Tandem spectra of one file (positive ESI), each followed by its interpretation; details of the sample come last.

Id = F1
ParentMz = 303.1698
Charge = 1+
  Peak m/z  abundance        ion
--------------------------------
   303.170        100 precursor
   267.149         42 C17H19N2O+ loss of 2 H2O
   225.138         29 C15H17N2+ loss of C2H6O3
   213.139         29 C14H17N2+ loss of C3H6O3
   285.159         27 C17H21N2O2+ loss of H2O
   122.084         14 C7H10N2+•
   239.154         12 C16H19N2+ loss of CH2O2 + H2O
   176.095         11 C10H12N2O+•
   148.099          8 C9H12N2+•
   255.148          6
   241.133          6 C15H17N2O+ loss of C2H6O2
   131.068          6
   223.193          6
   134.084          5 C8H10N2+•
   130.065          5   C9H8N+
   147.091          5 C9H11N2+
    95.049          4   C6H7O+
   267.117          3
   151.086          3 C8H11N2O+
   164.093          3
   132.072          3
   175.086          3 C10H11N2O+
    61.029          2  C2H5O2+
    89.862          2
Result: Likely formula C17H22N2O3 ([M+H]+, ion C17H23N2O3+). Confidence 0.98. Observed at 2.8 min.

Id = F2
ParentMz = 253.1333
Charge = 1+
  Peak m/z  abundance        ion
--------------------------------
   253.133        100 precursor
   121.065         62   C8H9O+
   133.076         47  C8H9N2+
   141.054         11
   197.117         11
   223.192          7
    93.070          5    C7H9+
   179.105          5
    57.070          3    C4H9+
   235.180          3
    55.074          3
Result: Likely formula C16H16N2O ([M+H]+, ion C16H17N2O+). Confidence 0.95. Observed at 2.8 min.

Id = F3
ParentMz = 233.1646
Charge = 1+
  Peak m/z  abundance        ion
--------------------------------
   188.143        100 C13H18N+ loss of CH3NO
   120.081         74  C8H10N+
    86.097         42  C5H12N+
   105.070         35    C8H9+
   233.165         21 precursor
   132.081         18  C9H10N+
   146.097          6 C10H12N+ loss of C4H9NO
    83.050          4   C5H7O+
   129.070          4
   117.070          2
   154.087          2
    69.070          2
Result: The ion is C14H21N2O+. Confidence 0.99. Observed at 2.9 min.

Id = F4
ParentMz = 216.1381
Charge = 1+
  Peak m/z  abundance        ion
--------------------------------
   105.070        100    C8H9+
   216.139         50 precursor
   121.065         39 C8H9O+ loss of C6H9N
   132.081         38 C9H10N+ loss of C5H8O
    91.055         34    C7H7+
   188.143         20 C13H18N+ loss of CO
   198.128         19 C14H16N+ loss of H2O
   129.070         12 C10H9+ loss of C4H9NO
   130.065          8 C9H8N+ loss of C5H10O
   198.148          6
   146.095          6
   143.073          5
   120.081          5 C8H10N+ loss of C6H8O
    79.055          5    C6H7+
   156.080          5 C11H10N+ loss of C3H8O
   115.054          5    C9H7+
   143.086          5 C11H11+ loss of C3H7NO
   124.076          4 C7H10NO+ loss of C7H8
   171.118          4
    93.070          4
    82.066          4
   189.797          3
Result: The ion is C14H18NO+. Confidence 0.98. Observed at 2.9 min.

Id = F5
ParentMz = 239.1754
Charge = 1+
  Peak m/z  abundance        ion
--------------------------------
   221.165        100 C13H21N2O+ loss of H2O
   239.175         99 precursor
   183.113         41 C9H15N2O2+ loss of C4H8
   203.154         21 C13H19N2+ loss of 2 H2O
   165.139         14 C10H17N2+ loss of C3H6O2
   191.154         12 C12H19N2+ loss of CH4O2
   179.154         11 C11H19N2+ loss of C2H4O2
   165.102         11 C9H13N2O+ loss of C4H10O
   223.194         10
   177.139          8 C11H17N2+ loss of C2H6O2
   146.084          5
   108.106          5
    52.013          4
Result: Likely formula C13H22N2O2 ([M+H]+, ion C13H23N2O2+). Confidence 0.72. Observed at 2.9 min.

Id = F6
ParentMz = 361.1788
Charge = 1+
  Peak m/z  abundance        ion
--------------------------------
    83.050        100   C5H7O+
   154.086         75 C8H12NO2+
   231.116         18 C10H19N2O2S+
   343.168         15 C16H27N2O4S+ loss of H2O
    55.055         12    C4H7+
   112.076          8 C6H10NO+
   132.048          7 C5H10NOS+
   149.074          7 C5H13N2OS+
   114.037          6  C5H8NS+
   261.127          5 C11H21N2O3S+
   333.089          5
   142.086          4 C7H12NO2+
   184.097          3
   243.116          2
   102.037          2
Result: Likely formula C16H28N2O5S ([M+H]+, ion C16H29N2O5S+). Confidence 0.92. Observed at 2.9 min.
Structure candidates for C16H28N2O5S [M+H]+, most likely first: CC(C)=CC(=O)SCCNC(=O)CCNC(=O)C(O)C(C)(C)CO 30%; CCC=CC(=O)N(CCC(=O)NCCS)C(=O)C(O)C(C)(C)CO 4%; CCC=CC(=O)SCCNC(=O)CCNC(=O)C(O)C(C)(C)CO (in silico) 3%; something else 63%

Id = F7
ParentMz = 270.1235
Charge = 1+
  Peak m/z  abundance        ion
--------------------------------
   182.060        100 C12H8NO+ loss of C3H8N2O
   144.081         64 C10H10N+
   270.124         38 precursor
   130.065         26   C9H8N+
   154.065         24  C11H8N+
   143.073         21 C10H9N+•
   225.102         19 C14H13N2O+ loss of CH3NO
   220.808         15
   171.091         13 C11H11N2+ loss of C4H5NO2
   253.097         11 C15H13N2O2+ loss of NH3
   199.086         11 C12H11N2O+ loss of C3H5NO
    99.055         10 C4H7N2O+
   259.053          9
   226.134          5 C14H16N3+ loss of CO2
   156.080          5 C11H10N+
   207.090          5
   143.061          5  C9H7N2+
   197.108          5 C13H13N2+ loss of C2H3NO2
   100.076          5 C5H10NO+
    84.081          4  C5H10N+
Result: The ion is C15H16N3O2+. Confidence 0.99. Observed at 2.9 min.

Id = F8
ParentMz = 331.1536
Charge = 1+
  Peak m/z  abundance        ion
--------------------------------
   151.075        100 C9H11O2+
   137.059         65  C8H9O2+
   227.106         49 C15H15O2+
   189.091         31 C12H13O2+
   163.075         28 C10H11O2+
   195.080         24 C14H11O+
   255.100         23
   253.086         21 C16H13O3+ loss of C3H10O2
   253.122         19 C17H17O2+ loss of C2H6O3
   285.111         17 C17H17O4+ loss of C2H6O
   149.060         16  C9H9O2+
   157.065         15  C11H9O+
    83.050         14   C5H7O+
   223.074         14
   287.128         14 C17H19O4+ loss of C2H4O
    91.055         11    C7H7+
   225.091         11 C15H13O2+
   119.049         10   C8H7O+
   223.200         10
   129.070         10   C10H9+
   167.085          9  C13H11+
   221.095          8 C16H13O+
   161.059          8 C10H9O2+
   221.059          8
   193.101          8  C15H13+
    95.049          7   C6H7O+
   303.334          6
   249.091          6 C17H13O2+ loss of C2H10O3
   174.068          6
   238.061          6
   321.150          6
   131.049          6   C9H7O+
   109.064          6   C7H9O+
   272.104          5
   121.065          5   C8H9O+
   281.118          5 C18H17O3+ loss of CH6O2
Result: The ion is C19H23O5+. Confidence 1.00. Observed at 2.9 min.

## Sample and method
Species: Pseudomonas donghuensis
Acquired on: Q Exactive HF
Strain: SVBP6
Data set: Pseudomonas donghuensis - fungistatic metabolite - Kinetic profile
